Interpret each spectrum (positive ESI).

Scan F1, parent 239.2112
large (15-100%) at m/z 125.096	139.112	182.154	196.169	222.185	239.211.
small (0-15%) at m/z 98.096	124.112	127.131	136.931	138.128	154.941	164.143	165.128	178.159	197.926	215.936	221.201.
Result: Ion formula C14H27N2O+; adduct and structure open. (p = 0.95). It comes off at 2.1 min.
Fragment ions: 98.096 C6H12N+ (C8H15NO lost); 124.112 C8H14N+ (C6H13NO lost); 125.096 C8H13O+ (C6H14N2 lost); 138.128 C9H16N+ (C5H11NO lost); 139.112 C9H15O+ (C5H12N2 lost); 164.143 C11H18N+ (C3H9NO lost); 165.128 C11H17O+ (C3H10N2 lost); 178.159 C12H20N+ (C2H7NO lost); 182.154 C11H20NO+ (C3H7N lost); 196.169 C12H22NO+ (C2H5N lost); 221.201 C14H25N2+ (H2O lost); 222.185 C14H24NO+ (NH3 lost); 239.211 C14H27N2O+ (precursor)

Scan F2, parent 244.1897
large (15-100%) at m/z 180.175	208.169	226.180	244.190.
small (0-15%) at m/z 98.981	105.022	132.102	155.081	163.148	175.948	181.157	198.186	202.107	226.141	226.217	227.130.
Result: C13H26NO3+; most likely C13H25NO3 as [M+H]+. No structure assigned. (p = 0.95). It comes off at 4.0 min.
Candidates for C13H25NO3 [M+H]+, with the chance of each: 13-amino-13-oxotridecanoic acid, NC(=O)CCCCCCCCCCCC(=O)O (in silico): 8%; N-Undecanoylglycine, CCCCCCCCCCC(=O)NCC(=O)O: 5%; NCCCC(=O)CCCCCCCCC(=O)O (in silico): 4%; not listed: 83%
Fragment ions: 132.102 C6H14NO2+ (C7H12O lost); 163.148 C12H19+ (CH7NO3 lost); 180.175 C12H22N+ (CH2O2 + H2O lost); 198.186 C12H24NO+ (CH2O2 lost); 208.169 C13H22NO+ (2 H2O lost); 226.180 C13H24NO2+ (H2O lost); 244.190 C13H26NO3+ (precursor)

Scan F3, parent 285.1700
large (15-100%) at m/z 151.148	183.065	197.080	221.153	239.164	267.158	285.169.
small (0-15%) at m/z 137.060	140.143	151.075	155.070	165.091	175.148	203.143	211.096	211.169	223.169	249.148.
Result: C15H25O5+; most likely C15H24O5 as [M+H]+. No structure assigned. (p = 0.95). It comes off at 2.9 min.
Fragment ions: 137.060 C8H9O2+ (C7H16O3 lost); 151.075 C9H11O2+ (C6H14O3 lost); 151.148 C11H19+ (C4H6O5 lost); 155.070 C8H11O3+ (C7H14O2 lost); 165.091 C10H13O2+ (C5H12O3 lost); 175.148 C13H19+ (C2H6O5 lost); 183.065 C9H11O4+ (C6H14O lost); 197.080 C10H13O4+ (C5H12O lost); 203.143 C14H19O+ (CH6O4 lost); 211.096 C11H15O4+ (C4H10O lost); 211.169 C13H23O2+ (C2H2O3 lost); 221.153 C14H21O2+ (CH2O2 + H2O lost); 223.169 C14H23O2+ (CH2O3 lost); 239.164 C14H23O3+ (CH2O2 lost); 249.148 C15H21O3+ (2 H2O lost); 267.158 C15H23O4+ (H2O lost); 285.169 C15H25O5+ (precursor)

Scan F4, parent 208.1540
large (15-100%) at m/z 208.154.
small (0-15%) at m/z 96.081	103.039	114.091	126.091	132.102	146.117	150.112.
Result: Ion formula C9H22NO4+; adduct and structure open. (p = 1.00). It comes off at 3.6 min.
Candidates for C9H22NO4 [M]+, with the chance of each: tris(2-hydroxyethyl)-(2-hydroxypropyl)azanium, CC(O)C[N+](CCO)(CCO)CCO: 19%; tris(2-hydroxyethyl)-(3-hydroxypropyl)azanium, OCCC[N+](CCO)(CCO)CCO: 9%; not listed: 72%
Fragment ions: 96.081 C6H10N+ (C3H12O4 lost); 103.039 C4H7O3+ (C5H15NO lost); 114.091 C6H12NO+ (C3H10O3 lost); 126.091 C7H12NO+ (C2H10O3 lost); 132.102 C6H14NO2+ (C3H8O2 lost); 146.117 C7H16NO2+ (C2H6O2 lost); 150.112 C6H16NO3+ (C3H6O lost); 208.154 C9H22NO4+ (precursor)

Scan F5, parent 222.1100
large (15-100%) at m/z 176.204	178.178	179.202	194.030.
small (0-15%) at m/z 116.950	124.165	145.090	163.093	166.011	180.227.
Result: No confident match or formula. It comes off at 2.7 min.

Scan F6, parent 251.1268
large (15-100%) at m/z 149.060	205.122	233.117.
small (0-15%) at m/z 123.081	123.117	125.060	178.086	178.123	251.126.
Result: C14H19O4+; most likely C14H18O4 as [M+H]+. No structure assigned. (p = 0.99). It comes off at 4.1 min.
Candidates for C14H18O4 [M+H]+, with the chance of each: 5-(4-ethoxyphenyl)-3-methyl-5-oxopentanoic acid, CCOc1ccc(C(=O)CC(C)CC(=O)O)cc1: 22%; 6-(4-ethoxyphenyl)-6-oxohexanoic acid, CCOc1ccc(C(=O)CCCCC(=O)O)cc1: 17%; not listed: 61%
Fragment ions: 123.117 C9H15+ (C5H4O4 lost); 149.060 C9H9O2+ (C5H10O2 lost); 205.122 C13H17O2+ (CH2O2 lost); 233.117 C14H17O3+ (H2O lost); 251.126 C14H19O4+ (precursor)

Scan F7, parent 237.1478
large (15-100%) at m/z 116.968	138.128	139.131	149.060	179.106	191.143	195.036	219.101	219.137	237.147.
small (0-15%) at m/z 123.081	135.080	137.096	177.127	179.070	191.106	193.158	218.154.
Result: Ion formula C14H21O3+; adduct and structure open. (p = 1.00). It comes off at 4.3 min.
Fragment ions: 123.081 C8H11O+ (C6H10O2 lost); 135.080 C9H11O+ (C5H10O2 lost); 137.096 C9H13O+ (C5H8O2 lost); 149.060 C9H9O2+ (C5H12O lost); 177.127 C12H17O+ (C2H4O2 lost); 179.070 C10H11O3+ (C4H10 lost); 179.106 C11H15O2+ (C3H6O lost); 191.106 C12H15O2+ (C2H6O lost); 191.143 C13H19O+ (CH2O2 lost); 193.158 C13H21O+ (CO2 lost); 219.137 C14H19O2+ (H2O lost); 237.147 C14H21O3+ (precursor)

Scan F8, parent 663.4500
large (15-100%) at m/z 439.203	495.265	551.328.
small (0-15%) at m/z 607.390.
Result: Tris(2,4-di-tert-butylphenyl)phosphate, C42H63O4P, [M+H]+, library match (level 2). SMILES CC(C)(C)c1ccc(OP(=O)(Oc2ccc(C(C)(C)C)cc2C(C)(C)C)Oc2ccc(C(C)(C)C)cc2C(C)(C)C)c(C(C)(C)C)c1 Isomers are not excluded. It comes off at 3.8 min.
Fragment ions: 439.203 C26H32O4P+; 495.265 C30H40O4P+ (C12H24 lost); 551.328 C34H48O4P+ (C8H16 lost); 607.390 C38H56O4P+ (C4H8 lost)

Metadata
Species: Homo sapiens
Instrument: LTQ Orbitrap Velos
Study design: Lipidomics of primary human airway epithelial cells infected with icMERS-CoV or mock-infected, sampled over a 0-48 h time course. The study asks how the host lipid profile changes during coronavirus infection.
Sample metadata: material: primary human airway epithelial cells; time: 24 h; method: lipidomics LC-MS/MS positive mode, HSS T3 column, LTQ Orbitrap Velos; treatment: icMERS-CoV infection
Title: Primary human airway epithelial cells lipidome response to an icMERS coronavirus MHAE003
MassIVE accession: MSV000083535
